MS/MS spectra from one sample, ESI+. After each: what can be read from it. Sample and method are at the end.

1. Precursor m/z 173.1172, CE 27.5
(55.055,65) "C4H7+ loss of C5H10O3"
(56.966,5)
(57.034,6) "C3H5O+ loss of C6H12O2"
(59.050,17) "C3H7O+ loss of C6H10O2"
(67.055,100) "C5H7+ loss of C4H10O3"
(72.938,10)
(79.055,7) "C6H7+ loss of C3H10O3"
(81.070,15) "C6H9+ loss of C3H8O3"
(83.050,51) "C5H7O+ loss of C4H10O2"
(83.086,10) "C6H11+ loss of C3H6O3"
(90.948,8)
(91.055,23) "C7H7+ loss of C2H10O3"
(93.070,6) "C7H9+ loss of C2H8O3"
(95.086,5) "C7H11+ loss of C2H6O3"
(101.060,31) "C5H9O2+ loss of C4H8O"
(103.033,5)
(105.070,15) "C8H9+ loss of CH8O3"
(108.959,5)
(109.102,63) "C8H13+ loss of CH2O2 + H2O"
(111.044,32) "C6H7O2+ loss of C3H10O"
(113.060,4) "C6H9O2+ loss of C3H8O"
(115.054,12)
(117.070,21)
(119.086,14) "C9H11+ loss of 3 H2O"
(127.075,7) "C7H11O2+ loss of C2H6O"
(129.055,30) "C6H9O3+ loss of C3H8"
(129.070,14)
(130.078,7)
(131.086,67)
(143.086,17)
(144.094,7)
(145.065,8)
(145.101,33)
(155.070,26)
(158.073,6)
(158.109,17)
Annotation?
Ion C9H17O3+, likely [M+H]+ of C9H16O3; structure open.

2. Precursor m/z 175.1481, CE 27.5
(55.055,8) "C4H7+ loss of C9H12"
(67.055,5) "C5H7+ loss of C8H12"
(69.071,17) "C5H9+ loss of C8H10"
(79.055,13) "C6H7+ loss of C7H12"
(81.071,15) "C6H9+ loss of C7H10"
(91.055,48) "C7H7+ loss of C6H12"
(93.070,9) "C7H9+ loss of C6H10"
(95.050,4)
(95.086,8) "C7H11+ loss of C6H8"
(98.985,44)
(103.055,4)
(105.070,46) "C8H9+ loss of C5H10"
(107.050,10)
(107.086,9) "C8H11+ loss of C5H8"
(115.054,6)
(117.070,12) "C9H9+ loss of C4H10"
(119.086,100) "C9H11+ loss of C4H8"
(128.062,16)
(129.070,16)
(131.049,4)
(131.086,10) "C10H11+ loss of C3H8"
(132.057,8)
(133.065,5)
(133.101,91) "C10H13+ loss of C3H6"
(134.036,5)
(142.078,4)
(145.065,5)
(145.101,8) "C11H13+ loss of C2H6"
(147.044,7)
(147.080,19)
(147.117,16) "C11H15+ loss of C2H4"
(149.060,5)
(157.065,4)
(157.101,6)
(160.052,8)
(175.148,66) "C13H19+ (precursor)"
What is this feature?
Composition C13H19+; not identified further.

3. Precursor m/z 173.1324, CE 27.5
(55.055,14) "C4H7+ loss of C9H10"
(59.050,3)
(67.055,27) "C5H7+ loss of C8H10"
(79.055,3)
(81.071,5) "C6H9+ loss of C7H8"
(83.050,9)
(91.055,21) "C7H7+ loss of C6H10"
(93.070,2)
(95.086,2)
(101.060,6)
(105.070,7) "C8H9+ loss of C5H8"
(109.101,14) "C8H13+ loss of C5H4"
(111.044,6)
(117.070,11) "C9H9+ loss of C4H8"
(119.086,3)
(129.055,4)
(129.070,10) "C10H9+ loss of C3H8"
(130.078,4)
(131.086,100) "C10H11+ loss of C3H6"
(143.086,3)
(145.101,11) "C11H13+ loss of C2H4"
(155.070,5)
(158.109,2)
(173.133,42) "C13H17+ (precursor)"
Annotation?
Composition C13H17+; not identified further.
Candidates, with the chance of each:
- 1,1,6-Trimethyl-1,2-dihydronaphthalene, Cc1ccc2c(c1)C=CCC2(C)C as [M+H]+, p=19%
- 4,6,7-trimethyl-1,2,3,4-tetrahydronaphthalen-1-ol, Cc1cc2c(cc1C)C(O)CCC2C as [M+H-H2O]+, p=9%
- 2,2,4,7-tetramethyl-1,3-dihydroinden-1-ol, Cc1ccc(C)c2c1CC(C)(C)C2O as [M+H-H2O]+, p=5%
- not listed, p=67%

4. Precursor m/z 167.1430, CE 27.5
(53.039,5) "C4H5+ loss of C7H14O"
(55.055,36) "C4H7+ loss of C7H12O"
(59.050,7) "C3H7O+ loss of C8H12"
(67.055,15) "C5H7+ loss of C6H12O"
(69.034,9) "C4H5O+ loss of C7H14"
(69.071,43) "C5H9+ loss of C6H10O"
(78.047,19) "C6H6+•"
(79.055,38) "C6H7+ loss of C5H12O"
(81.071,34) "C6H9+ loss of C5H10O"
(83.050,33) "C5H7O+ loss of C6H12"
(83.086,14) "C6H11+ loss of C5H8O"
(91.055,20) "C7H7+ loss of C4H12O"
(93.070,85) "C7H9+ loss of C4H10O"
(95.050,14) "C6H7O+ loss of C5H12"
(95.086,18) "C7H11+ loss of C4H8O"
(97.065,14) "C6H9O+ loss of C5H10"
(105.070,25) "C8H9+ loss of C3H10O"
(107.049,7)
(107.086,31) "C8H11+ loss of C3H8O"
(109.065,9) "C7H9O+ loss of C4H10"
(109.102,9) "C8H13+ loss of C3H6O"
(111.081,16) "C7H11O+ loss of C4H8"
(119.086,5) "C9H11+ loss of C2H8O"
(121.065,8)
(121.101,100) "C9H13+ loss of C2H6O"
(123.044,34)
(123.081,10) "C8H11O+ loss of C3H8"
(123.117,6) "C9H15+ loss of C2H4O"
(124.052,12)
(125.096,8) "C8H13O+ loss of C3H6"
(139.112,5) "C9H15O+ loss of C2H4"
(149.096,17)
(150.102,5)
(151.039,5)
(152.047,7)
(167.143,18) "C11H19O+ (precursor)"
Annotation?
Composition C11H19O+; not identified further.

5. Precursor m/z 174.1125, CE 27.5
(55.055,34) "C4H7+ loss of C4H9NO3"
(56.050,9) "C3H6N+ loss of C5H10O3"
(56.966,54)
(57.034,8) "C3H5O+ loss of C5H11NO2"
(57.046,14)
(60.045,13) "C2H6NO+ loss of C6H10O2"
(60.056,9)
(67.055,8) "C5H7+ loss of C3H9NO3"
(69.034,10) "C4H5O+ loss of C4H11NO2"
(69.071,24) "C5H9+ loss of C3H7NO3"
(70.066,32) "C4H8N+ loss of C4H8O3"
(71.061,21)
(82.066,11) "C5H8N+ loss of C3H8O3"
(85.029,9) "C4H5O2+ loss of C4H11NO"
(86.061,9) "C4H8NO+ loss of C4H8O2"
(87.045,27) "C4H7O2+ loss of C4H9NO"
(96.081,77) "C6H10N+ loss of C2H6O3"
(97.029,11) "C5H5O2+ loss of C3H11NO"
(98.976,21)
(98.985,19)
(100.076,15) "C5H10NO+ loss of C3H6O2"
(110.097,56) "C7H12N+ loss of CH2O2 + H2O"
(113.987,9)
(114.056,7) "C5H8NO2+ loss of C3H8O"
(114.092,100) "C6H12NO+ loss of C2H4O2"
(116.071,7) "C5H10NO2+ loss of C3H6O"
(116.986,17)
(119.019,11)
(128.107,22) "C7H14NO+ loss of CH2O2"
(131.997,21)
(134.996,13)
(138.092,12) "C8H12NO+ loss of 2 H2O"
(150.008,17)
(150.969,14)
(156.102,20) "C8H14NO2+ loss of H2O"
(174.112,46) "C8H16NO3+ (precursor)"
What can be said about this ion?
Composition C8H16NO3+; not identified further.

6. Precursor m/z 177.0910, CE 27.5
(67.055,2)
(69.034,4) "C4H5O+ loss of C7H8O"
(69.071,2)
(79.055,5) "C6H7+ loss of C5H6O2"
(81.071,3)
(83.014,5) "C4H3O2+ loss of C7H10"
(89.039,3)
(91.055,11) "C7H7+ loss of C4H6O2"
(93.070,9) "C7H9+ loss of C4H4O2"
(95.050,3)
(95.086,3)
(97.029,3)
(98.985,13)
(105.070,5) "C8H9+ loss of C3H4O2"
(107.050,5) "C7H7O+ loss of C4H6O"
(107.086,6) "C8H11+ loss of C3H2O2"
(109.065,9) "C7H9O+ loss of C4H4O"
(109.101,2)
(116.062,2)
(117.034,3)
(119.086,2)
(121.065,83) "C8H9O+ loss of C3H4O"
(121.101,9) "C9H13+ loss of C2O2"
(131.086,15) "C10H11+ loss of CH2O2"
(133.065,2)
(135.080,2)
(137.060,4) "C8H9O2+ loss of C3H4"
(141.070,3)
(144.057,4)
(145.028,3)
(147.044,3)
(149.060,4) "C9H9O2+ loss of C2H4"
(149.096,37) "C10H13O+ loss of CO"
(159.080,16) "C11H11O+ loss of H2O"
(162.068,10) "C10H10O2+•"
(177.091,100) "C11H13O2+ (precursor)"
Which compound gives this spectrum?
Composition C11H13O2+; not identified further.

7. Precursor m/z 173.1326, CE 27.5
(55.055,11) "C4H7+ loss of C9H10"
(67.055,6) "C5H7+ loss of C8H10"
(79.055,7) "C6H7+ loss of C7H10"
(81.071,8) "C6H9+ loss of C7H8"
(83.050,7)
(91.055,28) "C7H7+ loss of C6H10"
(93.070,7) "C7H9+ loss of C6H8"
(95.086,3)
(101.060,5)
(105.070,17) "C8H9+ loss of C5H8"
(107.086,2)
(111.045,5)
(115.055,5) "C9H7+ loss of C4H10"
(116.062,5)
(117.070,27) "C9H9+ loss of C4H8"
(119.086,13) "C9H11+ loss of C4H6"
(129.055,3)
(129.070,13) "C10H9+ loss of C3H8"
(130.078,6)
(131.086,100) "C10H11+ loss of C3H6"
(143.086,6) "C11H11+ loss of C2H6"
(144.093,6)
(145.101,39) "C11H13+ loss of C2H4"
(155.070,4)
(158.109,4)
(173.133,69) "C13H17+ (precursor)"
Annotation?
Composition C13H17+; not identified further.

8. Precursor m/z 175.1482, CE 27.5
(55.055,10) "C4H7+ loss of C9H12"
(67.055,4)
(69.071,22) "C5H9+ loss of C8H10"
(79.055,7) "C6H7+ loss of C7H12"
(81.071,15) "C6H9+ loss of C7H10"
(83.086,5) "C6H11+ loss of C7H8"
(91.055,37) "C7H7+ loss of C6H12"
(93.070,7) "C7H9+ loss of C6H10"
(95.050,3)
(95.086,9) "C7H11+ loss of C6H8"
(98.985,11)
(105.070,40) "C8H9+ loss of C5H10"
(107.086,8) "C8H11+ loss of C5H8"
(115.054,3)
(116.062,4)
(117.070,7) "C9H9+ loss of C4H10"
(119.086,100) "C9H11+ loss of C4H8"
(120.088,3)
(121.101,3)
(128.062,2)
(129.070,9)
(131.086,31) "C10H11+ loss of C3H8"
(133.065,2)
(133.101,99) "C10H13+ loss of C3H6"
(134.104,3)
(142.078,3)
(145.101,9) "C11H13+ loss of C2H6"
(147.080,4)
(147.117,16) "C11H15+ loss of C2H4"
(157.065,3)
(157.101,4)
(160.052,3)
(160.125,5)
(173.133,2)
(175.148,83) "C13H19+ (precursor)"
Annotation?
Composition C13H19+; not identified further.
Candidates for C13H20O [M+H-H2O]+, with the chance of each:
- 2,5,5-trimethyl-1,3,6,7-tetrahydronaphthalen-2-ol, CC1(O)CC=C2C(=CCCC2(C)C)C1, p=12%
- CC1=CC2=CC(O)CC(C)(C)C2CC1 (in silico), p=3%
- not listed, p=85%

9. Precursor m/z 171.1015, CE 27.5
(53.039,2)
(55.019,8) "C3H3O+ loss of C6H12O2"
(55.055,100) "C4H7+ loss of C5H8O3"
(59.050,2)
(67.055,9) "C5H7+ loss of C4H8O3"
(69.034,5) "C4H5O+ loss of C5H10O2"
(69.071,12) "C5H9+ loss of C4H6O3"
(79.055,17) "C6H7+ loss of C3H8O3"
(81.071,16) "C6H9+ loss of C3H6O3"
(83.050,4) "C5H7O+ loss of C4H8O2"
(83.086,36) "C6H11+ loss of C3H4O3"
(91.055,3)
(93.070,3)
(97.102,36) "C7H13+ loss of C2H2O3"
(107.086,10) "C8H11+ loss of CH2O2 + H2O"
(125.096,8) "C8H13O+ loss of CH2O2"
(129.070,6)
(143.086,4)
Best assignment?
Composition C9H15O3+; not identified further. Class: Lactones.

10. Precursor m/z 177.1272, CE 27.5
(55.019,7) "C3H3O+ loss of C9H14"
(55.055,8) "C4H7+ loss of C8H10O"
(67.055,29) "C5H7+ loss of C7H10O"
(69.071,10) "C5H9+ loss of C7H8O"
(79.055,43) "C6H7+ loss of C6H10O"
(81.034,5) "C5H5O+ loss of C7H12"
(81.070,45) "C6H9+ loss of C6H8O"
(83.050,5) "C5H7O+ loss of C7H10"
(83.086,5) "C6H11+ loss of C6H6O"
(89.039,6) "C7H5+ loss of C5H12O"
(91.055,48) "C7H7+ loss of C5H10O"
(93.070,60) "C7H9+ loss of C5H8O"
(95.050,16) "C6H7O+ loss of C6H10"
(95.086,15) "C7H11+ loss of C5H6O"
(97.065,10) "C6H9O+ loss of C6H8"
(98.985,15)
(105.070,29) "C8H9+ loss of C4H8O"
(107.049,7) "C7H7O+ loss of C5H10"
(107.086,31) "C8H11+ loss of C4H6O"
(109.065,8) "C7H9O+ loss of C5H8"
(111.081,5) "C7H11O+ loss of C5H6"
(117.034,7)
(117.070,24) "C9H9+ loss of C3H8O"
(119.086,8) "C9H11+ loss of C3H6O"
(121.065,10) "C8H9O+ loss of C4H8"
(121.101,23) "C9H13+ loss of C3H4O"
(131.086,34) "C10H11+ loss of C2H6O"
(133.101,34) "C10H13+ loss of C2H4O"
(135.081,13) "C9H11O+ loss of C3H6"
(135.117,14) "C10H15+ loss of C2H2O"
(145.028,8)
(149.060,7)
(149.096,7) "C10H13O+ loss of C2H4"
(149.132,15) "C11H17+ loss of CO"
(159.117,43) "C12H15+ loss of H2O"
(177.127,100) "C12H17O+ (precursor)"
Annotation?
Composition C12H17O+; not identified further.

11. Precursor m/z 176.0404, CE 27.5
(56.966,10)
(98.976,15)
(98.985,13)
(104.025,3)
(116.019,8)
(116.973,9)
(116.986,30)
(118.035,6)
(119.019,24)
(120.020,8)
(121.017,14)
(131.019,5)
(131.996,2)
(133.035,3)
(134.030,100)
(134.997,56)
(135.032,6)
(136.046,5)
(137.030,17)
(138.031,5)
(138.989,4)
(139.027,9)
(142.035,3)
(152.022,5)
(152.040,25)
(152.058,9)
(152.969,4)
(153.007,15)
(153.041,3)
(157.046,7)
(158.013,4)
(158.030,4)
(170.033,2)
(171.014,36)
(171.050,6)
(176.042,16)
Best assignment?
No confident match or formula.

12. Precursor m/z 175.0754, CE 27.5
(55.055,7) "C4H7+ loss of C7H4O2"
(67.055,5) "C5H7+ loss of C6H4O2"
(69.071,12)
(79.055,15) "C6H7+ loss of C5H4O2"
(81.034,4) "C5H5O+ loss of C6H6O"
(81.071,12)
(91.055,57) "C7H7+ loss of C4H4O2"
(93.070,7) "C7H9+ loss of C4H2O2"
(95.050,5) "C6H7O+ loss of C5H4O"
(95.086,7)
(98.985,34)
(103.055,5) "C8H7+ loss of C3H4O2"
(105.070,38) "C8H9+ loss of C3H2O2"
(107.050,18) "C7H7O+ loss of C4H4O"
(107.086,6)
(115.055,5) "C9H7+ loss of C2H4O2"
(117.070,12) "C9H9+ loss of C2H2O2"
(119.086,84) "C9H11+ loss of C2O2"
(128.062,20) "C10H8+•"
(129.070,21) "C10H9+ loss of CH2O2"
(131.049,5) "C9H7O+ loss of C2H4O"
(131.086,9) "C10H11+ loss of CO2"
(132.057,9) "C9H8O+•"
(133.065,7) "C9H9O+ loss of C2H2O"
(133.101,65)
(134.036,9) "C8H6O2+•"
(145.065,7) "C10H9O+ loss of CH2O"
(145.101,6)
(147.044,11) "C9H7O2+ loss of C2H4"
(147.080,26) "C10H11O+ loss of CO"
(147.117,10)
(149.060,6) "C9H9O2+ loss of C2H2"
(157.065,6) "C11H9O+ loss of H2O"
(157.102,7)
(160.052,9) "C10H8O2+•"
(175.075,100) "C11H11O2+ (precursor)"
Best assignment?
Composition C11H11O2+; not identified further.

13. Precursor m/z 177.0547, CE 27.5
(53.039,10) "C4H5+ loss of C6H4O3"
(55.019,9) "C3H3O+ loss of C7H6O2"
(56.966,13)
(65.039,10) "C5H5+ loss of C5H4O3"
(78.047,7)
(79.055,11) "C6H7+ loss of C4H2O3"
(89.039,42) "C7H5+ loss of C3H4O3"
(91.055,61) "C7H7+ loss of C3H2O3"
(93.070,27) "C7H9+ loss of C3O3"
(95.050,24) "C6H7O+ loss of C4H2O2"
(98.985,56)
(103.055,63) "C8H7+ loss of C2H2O3"
(105.070,7) "C8H9+ loss of C2O3"
(106.042,11) "C7H6O+•"
(107.050,23) "C7H7O+ loss of C3H2O2"
(107.086,10)
(116.986,7)
(117.034,35) "C8H5O+ loss of C2H4O2"
(119.049,20) "C8H7O+ loss of C2H2O2"
(121.029,8) "C7H5O2+ loss of C3H4O"
(121.065,77) "C8H9O+ loss of C2O2"
(121.101,14)
(131.049,82) "C9H7O+ loss of CH2O2"
(134.036,47) "C8H6O2+•"
(134.997,14)
(135.044,25) "C8H7O2+ loss of C2H2O"
(137.023,12) "C7H5O3+ loss of C3H4"
(145.028,29) "C9H5O2+ loss of CH4O"
(147.044,12) "C9H7O2+ loss of CH2O"
(149.023,15) "C8H5O3+ loss of C2H4"
(149.060,100) "C9H9O2+ loss of CO"
(150.091,20)
(159.044,24) "C10H7O2+ loss of H2O"
(162.031,17) "C9H6O3+•"
(163.039,12) "C9H7O3+ loss of CH2"
(177.054,79) "C10H9O3+ (precursor)"
Which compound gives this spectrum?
Composition C10H9O3+; not identified further.

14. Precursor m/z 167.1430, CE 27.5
(55.019,5) "C3H3O+ loss of C8H16"
(55.055,48) "C4H7+ loss of C7H12O"
(57.071,7) "C4H9+ loss of C7H10O"
(59.050,9) "C3H7O+ loss of C8H12"
(67.055,17) "C5H7+ loss of C6H12O"
(69.034,13) "C4H5O+ loss of C7H14"
(69.071,46) "C5H9+ loss of C6H10O"
(78.047,16) "C6H6+•"
(79.055,38) "C6H7+ loss of C5H12O"
(81.071,40) "C6H9+ loss of C5H10O"
(83.050,45) "C5H7O+ loss of C6H12"
(83.086,21) "C6H11+ loss of C5H8O"
(91.055,20) "C7H7+ loss of C4H12O"
(93.070,85) "C7H9+ loss of C4H10O"
(95.050,13) "C6H7O+ loss of C5H12"
(95.086,21) "C7H11+ loss of C4H8O"
(97.065,14) "C6H9O+ loss of C5H10"
(105.070,25) "C8H9+ loss of C3H10O"
(107.050,5)
(107.086,34) "C8H11+ loss of C3H8O"
(109.065,10) "C7H9O+ loss of C4H10"
(109.101,12) "C8H13+ loss of C3H6O"
(111.081,21) "C7H11O+ loss of C4H8"
(121.065,6)
(121.101,100) "C9H13+ loss of C2H6O"
(123.044,26)
(123.080,11) "C8H11O+ loss of C3H8"
(123.117,8) "C9H15+ loss of C2H4O"
(124.053,8)
(125.096,9) "C8H13O+ loss of C3H6"
(139.112,7) "C9H15O+ loss of C2H4"
(149.096,20)
(149.132,5) "C11H17+ loss of H2O"
(151.039,6)
(152.047,5)
(167.143,24) "C11H19O+ (precursor)"
Identity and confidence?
Composition C11H19O+; not identified further.

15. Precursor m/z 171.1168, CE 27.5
(55.055,10) "C4H7+ loss of C9H8"
(67.055,3)
(72.045,5)
(79.055,2)
(83.086,2)
(89.072,3)
(91.055,14) "C7H7+ loss of C6H8"
(105.070,5) "C8H9+ loss of C5H6"
(115.054,7) "C9H7+ loss of C4H8"
(117.070,9) "C9H9+ loss of C4H6"
(128.062,25) "C10H8+•"
(129.070,100) "C10H9+ loss of C3H6"
(130.078,4)
(131.086,4) "C10H11+ loss of C3H4"
(133.068,2)
(141.070,6) "C11H9+ loss of C2H6"
(142.078,5)
(143.085,54) "C11H11+ loss of C2H4"
(145.065,2)
(156.093,10) "C12H12+•"
(169.101,3)
(171.117,100) "C13H15+ (precursor)"
Annotation?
Composition C13H15+; not identified further.

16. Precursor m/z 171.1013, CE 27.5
(53.039,3)
(55.019,8) "C3H3O+ loss of C6H12O2"
(55.055,100) "C4H7+ loss of C5H8O3"
(59.050,2)
(67.055,9) "C5H7+ loss of C4H8O3"
(69.034,4) "C4H5O+ loss of C5H10O2"
(69.071,12) "C5H9+ loss of C4H6O3"
(72.045,6)
(79.055,17) "C6H7+ loss of C3H8O3"
(81.070,15) "C6H9+ loss of C3H6O3"
(83.050,5) "C5H7O+ loss of C4H8O2"
(83.086,37) "C6H11+ loss of C3H4O3"
(89.071,4)
(91.055,4)
(93.071,2)
(97.102,37) "C7H13+ loss of C2H2O3"
(105.070,2)
(107.086,9) "C8H11+ loss of CH2O2 + H2O"
(125.096,8) "C8H13O+ loss of CH2O2"
(128.062,5)
(129.070,7)
(143.085,8)
(156.094,4)
Which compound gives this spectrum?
Composition C9H15O3+; not identified further.

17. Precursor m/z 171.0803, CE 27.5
(55.055,9) "C4H7+ loss of C8H4O"
(72.045,3)
(83.086,4)
(89.072,2)
(97.102,3)
(103.055,2)
(115.055,4) "C9H7+ loss of C3H4O"
(128.062,100) "C10H8+•"
(129.066,2)
(141.070,5) "C11H9+ loss of CH2O"
(143.086,68) "C11H11+ loss of CO"
(145.065,8) "C10H9O+ loss of C2H2"
(155.060,5)
(171.080,50) "C12H11O+ (precursor)"
Best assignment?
Ion C12H11O+, likely [M+H]+ of C12H10O; structure open.

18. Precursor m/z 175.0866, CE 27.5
(56.966,4)
(60.056,4)
(69.034,2)
(69.071,2)
(70.066,15) "C4H8N+ loss of C6H3NO"
(82.029,5) "C4H4NO+ loss of C6H7N"
(86.097,4)
(91.055,6) "C7H7+ loss of C3H4N2O"
(94.066,5) "C6H8N+ loss of C4H3NO"
(98.985,44)
(103.055,3)
(104.050,5) "C7H6N+ loss of C3H5NO"
(105.070,5) "C8H9+ loss of C2H2N2O"
(115.055,2)
(116.071,4)
(116.986,2)
(116.995,2)
(119.086,9) "C9H11+ loss of CN2O"
(130.065,100) "C9H8N+ loss of CH3NO"
(131.069,4)
(132.044,89) "C8H6NO+ loss of C2H5N"
(133.048,2)
(133.101,6)
(147.044,3)
(150.969,2)
(157.076,34) "C10H9N2+ loss of H2O"
(158.060,89) "C10H8NO+ loss of NH3"
(159.064,4)
(175.087,13) "C10H11N2O+ (precursor)"
Annotation?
Composition C10H11N2O+; not identified further.

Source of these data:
Organism listed for the study: Morus alba
Acquired on: Q Exactive
Dataset: Reference metabolome of Morus alba, several tissues, redundant spectra removed
